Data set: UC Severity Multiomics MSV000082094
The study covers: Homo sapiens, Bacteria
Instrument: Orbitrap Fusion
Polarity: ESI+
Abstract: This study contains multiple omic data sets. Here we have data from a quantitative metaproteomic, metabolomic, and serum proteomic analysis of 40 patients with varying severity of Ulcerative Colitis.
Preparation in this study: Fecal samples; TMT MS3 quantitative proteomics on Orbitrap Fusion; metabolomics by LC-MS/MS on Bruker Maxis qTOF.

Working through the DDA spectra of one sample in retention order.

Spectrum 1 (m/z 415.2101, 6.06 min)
91.055,6 [C7H7+];
97.063,6 [C6H9O+];
105.068,7 [C8H9+];
107.085,10 [C8H11+];
119.084,100 [C9H11+];
120.089,5;
133.102,5;
135.078,17;
171.117,6 [C13H15+];
202.162,4;
215.178,6 [C16H23+];
253.193,5 [C19H25+];
412.253,12;
413.263,6
ID: Ion formula probably C24H31O6+. Estimated probability 0.82.

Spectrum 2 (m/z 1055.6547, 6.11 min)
492.307,79 [C31H42NO4+];
493.311,28;
494.313,6;
510.318,100 [C31H44NO5+];
511.320,39;
512.326,6;
528.327,22;
529.330,6
ID: Ion formula C62H91N2O12+; adduct and structure open. Estimated probability 0.92.

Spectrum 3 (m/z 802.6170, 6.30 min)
123.039,5;
130.064,5 [C9H8N+];
155.067,7;
318.300,5 [C18H40NO3+];
339.271,7;
355.261,34 [C24H35O2+];
356.261,11;
357.142,5;
357.274,100 [C24H37O2+];
358.280,31;
373.270,31 [C24H37O3+];
374.270,16 [C23H36NO3+];
375.290,10;
376.294,5;
408.307,70 [C24H42NO4+];
409.310,20;
410.322,14 [C24H44NO4+];
411.325,8 [C28H43O2+];
413.263,95;
414.265,16;
415.272,30 [C25H37NO4+•];
433.288,12 [C33H37+];
449.265,5;
620.266,4;
799.327,12;
800.310,6;
800.419,4
ID: Ion formula C48H84NO8+; adduct and structure open. This ion alone may not settle the call. Estimated probability 0.96.

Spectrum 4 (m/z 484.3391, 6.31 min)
107.085,21 [C8H11+];
110.059,42 [C6H8NO+];
119.086,25 [C9H11+];
133.100,30 [C10H13+];
135.115,21;
136.038,23 [C7H6NO2+];
147.116,23 [C11H15+];
149.131,25 [C11H17+];
159.116,25 [C12H15+];
161.132,30 [C12H17+];
173.131,25 [C13H17+];
175.146,23 [C13H19+];
177.126,35 [C12H17O+];
187.150,20;
189.161,21;
192.101,100 [C11H14NO2+];
201.161,31;
206.116,26 [C12H16NO2+];
211.146,29 [C16H19+];
215.176,42;
229.156,28 [C16H21O+];
246.148,19 [C15H20NO2+];
295.241,20 [C22H31+];
321.254,52 [C24H33+];
339.266,75 [C24H35O+];
340.266,28;
448.320,71 [C30H42NO2+ loss of 2 H2O];
449.322,40
ID: Likely formula C30H45NO4 ([M+H]+, ion C30H46NO4+). Class: Steroids and steroid derivatives. Estimated probability 0.96.
Structure candidates for C30H45NO4 [M+H]+, most likely first: CC(CCC(=O)Nc1ccccc1O)C1CCC2C3CCC4CC(O)CCC4(C)C3CC(O)C12C (in silico) 0.13 | other 0.87

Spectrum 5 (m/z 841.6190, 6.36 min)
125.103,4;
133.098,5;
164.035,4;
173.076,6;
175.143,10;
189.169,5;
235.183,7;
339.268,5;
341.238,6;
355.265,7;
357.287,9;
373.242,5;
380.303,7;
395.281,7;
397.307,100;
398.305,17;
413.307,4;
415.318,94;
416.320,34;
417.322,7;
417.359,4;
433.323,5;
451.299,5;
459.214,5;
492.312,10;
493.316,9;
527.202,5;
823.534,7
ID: No annotation.

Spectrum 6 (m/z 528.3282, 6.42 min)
84.082,13;
95.087,17;
119.084,14 [C9H11+];
154.047,17;
161.133,22 [C12H17+];
165.091,15 [C10H13O2+];
177.127,23 [C12H17O+];
185.127,16;
187.146,14 [C14H19+];
199.145,20;
201.160,27;
203.141,16 [C14H19O+];
211.147,27 [C16H19+];
218.082,19 [C12H12NO3+];
225.161,15;
229.156,18 [C16H21O+];
229.188,14;
236.089,38;
237.094,16;
239.174,29;
321.258,28 [C24H33+];
322.264,22 [C24H34+•];
322.305,15;
339.263,62;
356.184,16 [C21H26NO4+];
382.201,14 [C23H28NO4+];
492.308,100 [C31H42NO4+ loss of 2 H2O];
493.307,23
ID: Likely formula C31H45NO6 ([M+H]+, ion C31H46NO6+). Class: Steroids and steroid derivatives. Estimated probability 0.93.
Structure candidates for C31H45NO6 [M+H]+, most likely first: CC(CCC(=O)Nc1ccc(O)c(C(=O)O)c1)C1CCC2C3CCC4CC(O)CCC4(C)C3CC(O)C12C (in silico) 0.18 | CC(CCC(=O)Nc1ccc(O)c(C(=O)O)c1)C1CCC2C3C(O)CC4CC(O)CCC4(C)C3CCC12C 0.06 | other 0.76

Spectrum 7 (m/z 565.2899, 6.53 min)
130.064,100 [C9H8N+];
131.067,20;
178.075,6;
180.080,6 [C13H10N+];
194.092,5 [C9H12N3O2+];
207.090,73 [C14H11N2+];
208.091,7;
210.090,5 [C14H12NO+];
235.095,78 [C14H11N4+];
236.097,10;
291.146,74;
292.149,13;
306.168,36;
307.172,8;
352.174,8 [C19H22N5O2+];
362.223,13 [C23H28N3O+]
ID: Likely formula C33H36N6O3 ([M+H]+, ion C33H37N6O3+). Class: Carboxylic acids and derivatives. Estimated probability 0.95.
Structure candidates for C33H36N6O3 [M+H]+, most likely first: CCCCC(=O)N(Cc1ccc(-c2ccccc2-c2nn[nH]n2)cc1)C(C(=O)OCc1c[nH]c2ccccc12)C(C)C (in silico) 0.14 | other 0.86

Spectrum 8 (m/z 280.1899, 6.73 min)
108.080,7 [C7H10N+];
110.098,6;
136.118,5;
150.091,26 [C9H12NO+];
152.106,5 [C9H14NO+];
194.081,17 [C10H12NO3+ loss of C6H14];
195.088,25 [C10H13NO3+•];
196.093,4;
224.128,100 [C12H18NO3+ loss of C4H8];
225.131,18;
280.194,11
ID: Likely formula C16H25NO3 ([M+H]+, ion C16H26NO3+). Estimated probability 0.93.

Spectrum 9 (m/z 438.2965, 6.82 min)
155.009,8 [C3H8O5P+];
180.078,5 [C6H15NO3P+];
207.095,4;
209.081,4;
235.090,6;
266.282,100 [C18H36N+];
267.284,27;
284.293,17 [C18H38NO+];
285.300,8;
364.258,8 [C18H39NO4P+ loss of C3H6O2]
ID: Likely formula C21H44NO6P ([M+H]+, ion C21H45NO6P+). Class: Glycerophospholipids. Estimated probability 0.94.

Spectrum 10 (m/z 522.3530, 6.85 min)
104.107,31 [C5H14NO+];
123.116,6 [C9H15+];
137.057,5;
151.076,5;
161.097,6 [C11H13O+];
166.063,8 [C5H13NO3P+];
171.116,6 [C13H15+];
184.073,100;
185.078,11;
186.067,4;
301.133,4;
339.291,4;
504.350,5;
522.357,13 [C26H53NO7P+ (precursor)]
ID: Lipid: LPC 18:1 (C26H52NO7P, [M+H]+).

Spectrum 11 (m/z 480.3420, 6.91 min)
86.097,8 [C5H12N+];
104.106,64 [C5H14NO+];
124.999,37 [C2H6O4P+];
165.090,6 [C10H13O2+];
166.061,5;
181.024,26;
184.072,100 [C5H15NO4P+];
185.078,6;
240.098,15 [C8H19NO5P+];
480.341,14 [C24H51NO6P+ (precursor)]
ID: Ion formula C24H51NO6P+; adduct and structure open. Estimated probability 1.00.

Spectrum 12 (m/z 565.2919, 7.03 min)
96.089,5;
130.064,100 [C9H8N+];
131.067,17;
139.078,5;
162.057,5;
171.117,6 [C13H15+];
180.078,7;
185.096,5 [C13H13O+];
190.066,5;
195.096,9;
206.082,13 [C11H12NO3+];
207.089,81 [C11H13NO3+•];
208.092,8;
209.058,5 [C14H9O2+];
210.086,8 [C9H12N3O3+];
235.098,95 [C14H11N4+];
251.126,5;
272.114,6;
291.148,68 [C19H19N2O+];
292.150,12;
306.171,28 [C18H20N5+];
337.228,5 [C22H29N2O+];
352.175,8 [C19H22N5O2+];
362.218,8 [C18H28N5O3+];
363.086,5;
408.197,5;
489.230,5 [C31H29N4O2+ loss of C2H8N2O];
563.397,9
ID: Likely formula C33H36N6O3 ([M+H]+, ion C33H37N6O3+). Class: Carboxylic acids and derivatives. Estimated probability 0.93.
Structure candidates for C33H36N6O3 [M+H]+, most likely first: CCCCC(=O)N(Cc1ccc(-c2ccccc2-c2nn[nH]n2)cc1)C(C(=O)OCc1c[nH]c2ccccc12)C(C)C (in silico) 0.14 | other 0.86

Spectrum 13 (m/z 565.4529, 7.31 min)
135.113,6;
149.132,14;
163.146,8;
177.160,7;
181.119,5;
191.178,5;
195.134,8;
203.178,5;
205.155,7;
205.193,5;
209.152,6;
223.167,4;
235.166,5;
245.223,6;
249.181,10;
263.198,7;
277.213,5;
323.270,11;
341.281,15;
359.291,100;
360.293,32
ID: Unknown.

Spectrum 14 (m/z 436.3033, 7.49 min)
108.046,10;
110.061,10;
135.116,7 [C10H15+];
136.039,100 [C7H6NO2+];
137.042,7;
152.034,38 [C7H6NO3+];
154.050,40 [C7H8NO3+];
180.028,15 [C8H6NO4+];
204.065,11 [C11H10NO3+];
208.057,8;
218.080,14 [C12H12NO3+];
222.072,6;
232.095,14 [C13H14NO3+];
236.091,10 [C12H14NO4+];
246.112,12;
247.240,5 [C18H31+];
250.105,13 [C13H16NO4+];
264.120,15 [C14H18NO4+];
265.248,5;
274.141,5;
278.136,8 [C15H20NO4+];
292.150,6;
306.169,5 [C17H24NO4+];
320.178,5;
334.201,6 [C19H28NO4+];
400.280,14 [C25H38NO3+ loss of 2 H2O];
418.291,43 [C25H40NO4+ loss of H2O];
419.295,11
ID: Ion formula C25H42NO5+; adduct and structure open. Class: Benzene and substituted derivatives. Estimated probability 1.00.

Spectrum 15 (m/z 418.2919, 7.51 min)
95.086,6 [C7H11+];
108.044,15 [C6H6NO+];
109.100,5 [C8H13+];
110.060,7 [C6H8NO+];
134.022,4 [C7H4NO2+];
135.117,5 [C10H15+];
136.038,100 [C7H6NO2+];
137.059,26 [C8H9O2+];
152.033,34 [C7H6NO3+];
154.049,18 [C7H8NO3+];
164.033,4 [C8H6NO3+];
180.027,8;
204.064,9 [C11H10NO3+];
218.078,13;
222.074,5 [C11H12NO4+];
232.095,12 [C13H14NO3+];
236.089,6 [C12H14NO4+];
246.109,6;
250.105,5 [C13H16NO4+];
260.126,6 [C15H18NO3+];
274.143,5 [C16H20NO3+];
400.277,6;
418.292,11 [C25H40NO4+ (precursor)]
ID: Likely formula C25H39NO4 ([M+H]+, ion C25H40NO4+). Estimated probability 0.98.

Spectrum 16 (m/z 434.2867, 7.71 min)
91.055,7 [C7H7+];
95.085,6 [C7H11+];
108.045,12 [C6H6NO+];
109.100,6 [C8H13+];
123.117,9 [C9H15+];
136.039,100 [C7H6NO2+];
137.041,5;
141.126,11 [C9H17O+];
154.050,28 [C7H8NO3+]
ID: Likely formula C25H39NO5 ([M+H]+, ion C25H40NO5+). Class: Benzene and substituted derivatives. Estimated probability 0.98.

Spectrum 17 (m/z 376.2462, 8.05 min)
93.070,4 [C7H9+];
108.043,18 [C6H6NO+];
110.062,6;
134.024,20 [C7H4NO2+];
136.038,100 [C7H6NO2+];
137.041,4;
152.034,64 [C7H6NO3+];
153.041,6;
154.050,9 [C7H8NO3+];
180.027,7 [C8H6NO4+];
204.068,9;
218.084,7;
222.072,5;
232.094,6 [C13H14NO3+];
236.086,4;
246.108,5;
250.102,6;
260.129,6 [C15H18NO3+];
358.232,6
ID: Ion formula C22H34NO4+; adduct and structure open. Estimated probability 0.96.

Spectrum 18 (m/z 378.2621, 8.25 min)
92.049,6 [C6H6N+];
108.044,20 [C6H6NO+];
109.101,6 [C8H13+];
110.062,16;
136.039,100 [C7H6NO2+];
137.041,8;
138.052,5;
154.049,14 [C7H8NO3+];
164.033,4 [C8H6NO3+];
378.258,11 [C22H36NO4+ (precursor)]
ID: Ion formula C22H36NO4+; adduct and structure open. Estimated probability 1.00.

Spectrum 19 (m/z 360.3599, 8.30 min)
91.055,14 [C7H7+];
103.056,4;
117.069,17 [C9H9+];
119.086,100 [C9H11+];
120.090,7;
121.065,5;
123.084,5;
136.037,5;
240.269,11 [C16H34N+]
ID: Ion formula C25H46N+; adduct and structure open. Class: Benzene and substituted derivatives. Estimated probability 0.99.

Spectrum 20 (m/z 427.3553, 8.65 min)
123.043,5 [C7H7O2+];
137.096,9 [C9H13O+];
149.096,13 [C10H13O+];
163.077,4;
163.108,7;
165.090,100 [C10H13O2+];
166.094,10;
175.108,4;
177.089,17 [C11H13O2+];
185.134,4;
189.092,4;
191.106,14 [C12H15O2+];
203.104,8 [C13H15O2+];
205.122,14 [C13H17O2+];
219.135,5
ID: Ion formula C29H47O2+; adduct and structure open. Class: Prenol lipids. Estimated probability 0.94.
Structure candidates for C29H46O2 [M+H]+, most likely first: CC(C)=CCCC(C)=CCCC(C)CCCC1(C)CCc2c(C)c(O)c(C)c(C)c2O1 0.48 | other 0.52
